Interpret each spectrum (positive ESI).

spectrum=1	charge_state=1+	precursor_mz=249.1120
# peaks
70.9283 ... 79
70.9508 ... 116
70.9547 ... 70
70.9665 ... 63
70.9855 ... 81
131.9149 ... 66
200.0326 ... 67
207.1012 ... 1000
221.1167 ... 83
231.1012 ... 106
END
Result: Composition C14H17O4+; not identified further. Another ion of the same compound would help confirm this. (p = 0.97). Elutes at 374 s.
Peak assignments: 207.1012 = C12H15O3+ loss of C2H2O; 221.1167 = C13H17O3+ loss of CO; 231.1012 = C14H15O3+ loss of H2O

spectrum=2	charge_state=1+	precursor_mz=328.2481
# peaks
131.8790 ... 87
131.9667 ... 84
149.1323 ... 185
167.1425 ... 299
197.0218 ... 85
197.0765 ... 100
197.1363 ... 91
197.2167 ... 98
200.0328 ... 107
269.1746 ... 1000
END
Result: Composition C18H34NO4+; not identified further. Class: Fatty Acyls. (p = 0.95). Elutes at 505 s.
Peak assignments: 149.1323 = C11H17+; 167.1425 = C11H19O+; 269.1746 = C15H25O4+ loss of C3H9N

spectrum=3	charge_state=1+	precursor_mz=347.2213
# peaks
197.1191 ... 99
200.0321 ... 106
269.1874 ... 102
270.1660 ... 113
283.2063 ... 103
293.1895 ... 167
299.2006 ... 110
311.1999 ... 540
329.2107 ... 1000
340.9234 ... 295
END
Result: Composition C21H31O4+; not identified further. (p = 1.00). Elutes at 438 s.
Peak assignments: 293.1895 = C21H25O+ loss of 3 H2O; 299.2006 = C20H27O2+ loss of CH4O2; 311.1999 = C21H27O2+ loss of 2 H2O; 329.2107 = C21H29O3+ loss of H2O

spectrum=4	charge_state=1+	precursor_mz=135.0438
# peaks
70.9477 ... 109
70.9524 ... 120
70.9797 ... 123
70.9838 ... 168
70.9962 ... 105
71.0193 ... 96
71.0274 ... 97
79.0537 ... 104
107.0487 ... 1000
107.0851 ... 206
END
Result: Composition C8H7O2+; not identified further. (p = 1.00). Elutes at 192 s.
Peak assignments: 79.0537 = C6H7+ loss of C2O2; 107.0487 = C7H7O+ loss of CO

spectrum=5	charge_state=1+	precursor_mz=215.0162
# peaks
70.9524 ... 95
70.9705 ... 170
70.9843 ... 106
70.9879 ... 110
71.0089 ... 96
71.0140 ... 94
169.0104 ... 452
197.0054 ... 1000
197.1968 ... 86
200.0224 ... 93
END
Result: Ion C6H8NaO7+, likely [M+Na]+ of C6H8O7; structure open. (p = 0.92). Elutes at 64 s.
Structure candidates for C6H8O7 [M+Na]+, most likely first: 0.35 Citric acid, O=C(O)CC(O)(CC(=O)O)C(=O)O; 0.09 Isocitric acid, O=C(O)CC(C(=O)O)C(O)C(=O)O; 0.56 none of these
Peak assignments: 169.0104 = C5H6NaO5+ loss of CH2O2; 197.0054 = C6H6NaO6+ loss of H2O

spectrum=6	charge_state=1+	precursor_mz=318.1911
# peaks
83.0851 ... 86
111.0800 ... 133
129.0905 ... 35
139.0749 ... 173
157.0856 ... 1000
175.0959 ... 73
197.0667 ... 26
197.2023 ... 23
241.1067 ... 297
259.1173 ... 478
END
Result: Composition C15H28NO6+; not identified further. Class: Fatty Acyls. (p = 1.00). Elutes at 284 s.
Peak assignments: 83.0851 = C6H11+; 111.0800 = C7H11O+; 139.0749 = C8H11O2+; 157.0856 = C8H13O3+; 175.0959 = C8H15O4+; 241.1067 = C12H17O5+ loss of C3H11NO; 259.1173 = C12H19O6+ loss of C3H9N

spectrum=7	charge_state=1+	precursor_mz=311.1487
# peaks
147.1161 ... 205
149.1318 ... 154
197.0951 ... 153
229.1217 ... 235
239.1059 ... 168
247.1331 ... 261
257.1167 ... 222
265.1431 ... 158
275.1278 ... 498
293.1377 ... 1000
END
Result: Ion C16H23O6+, likely [M+H]+ of C16H22O6; structure open. (p = 0.91). Elutes at 358 s.
Structure candidates for C16H22O6 [M+H]+, most likely first: 0.30 CC12CCC(C)(O1)C1C2C2(C)OC1(C)C(C(=O)O)C2C(=O)O; 0.70 none of these
Peak assignments: 147.1161 = C11H15+; 149.1318 = C11H17+; 197.0951 = C14H13O+; 229.1217 = C15H17O2+ loss of CH6O4; 239.1059 = C16H15O2+ loss of H8O4; 247.1331 = C15H19O3+ loss of CH2O2 + H2O; 257.1167 = C16H17O3+ loss of 3 H2O; 265.1431 = C15H21O4+ loss of CH2O2; 275.1278 = C16H19O4+ loss of 2 H2O; 293.1377 = C16H21O5+ loss of H2O

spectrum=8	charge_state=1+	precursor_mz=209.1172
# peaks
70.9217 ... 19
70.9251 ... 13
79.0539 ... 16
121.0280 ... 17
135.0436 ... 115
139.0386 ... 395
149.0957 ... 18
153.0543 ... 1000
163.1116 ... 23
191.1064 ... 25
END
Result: Composition C12H17O3+; not identified further. (p = 1.00). Elutes at 515 s.
Peak assignments: 135.0436 = C8H7O2+ loss of C4H10O; 139.0386 = C7H7O3+ loss of C5H10; 153.0543 = C8H9O3+ loss of C4H8

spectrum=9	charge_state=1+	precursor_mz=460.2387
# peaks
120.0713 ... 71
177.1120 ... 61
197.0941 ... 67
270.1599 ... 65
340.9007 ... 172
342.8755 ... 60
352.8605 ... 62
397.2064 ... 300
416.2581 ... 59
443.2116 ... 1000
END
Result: Not annotated. Elutes at 319 s.

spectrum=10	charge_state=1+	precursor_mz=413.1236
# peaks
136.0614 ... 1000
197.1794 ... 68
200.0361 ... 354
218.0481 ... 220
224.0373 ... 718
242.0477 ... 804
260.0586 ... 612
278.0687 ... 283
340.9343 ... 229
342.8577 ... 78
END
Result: Ion C15H21N6O6S+, likely [M+H]+ of C15H20N6O6S; structure open. Class: 5'-deoxyribonucleosides. (p = 0.95). Elutes at 106 s.
Structure candidates for C15H20N6O6S [M+H]+, most likely first: 0.19 CC(=O)NC(CSCC1OC(n2cnc3c(N)ncnc32)C(O)C1O)C(=O)O (in silico); 0.81 none of these
Peak assignments: 136.0614 = C5H6N5+; 224.0373 = C10H10NO3S+; 242.0477 = C10H12NO4S+; 278.0687 = C10H16NO6S+

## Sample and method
Sample origin: Homo sapiens
MS platform: LTQ Orbitrap
Treatment: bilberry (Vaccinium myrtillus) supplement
Method: positive ionization, DDA, LTQ Orbitrap
Time: 48 h
Material: urine
Dataset: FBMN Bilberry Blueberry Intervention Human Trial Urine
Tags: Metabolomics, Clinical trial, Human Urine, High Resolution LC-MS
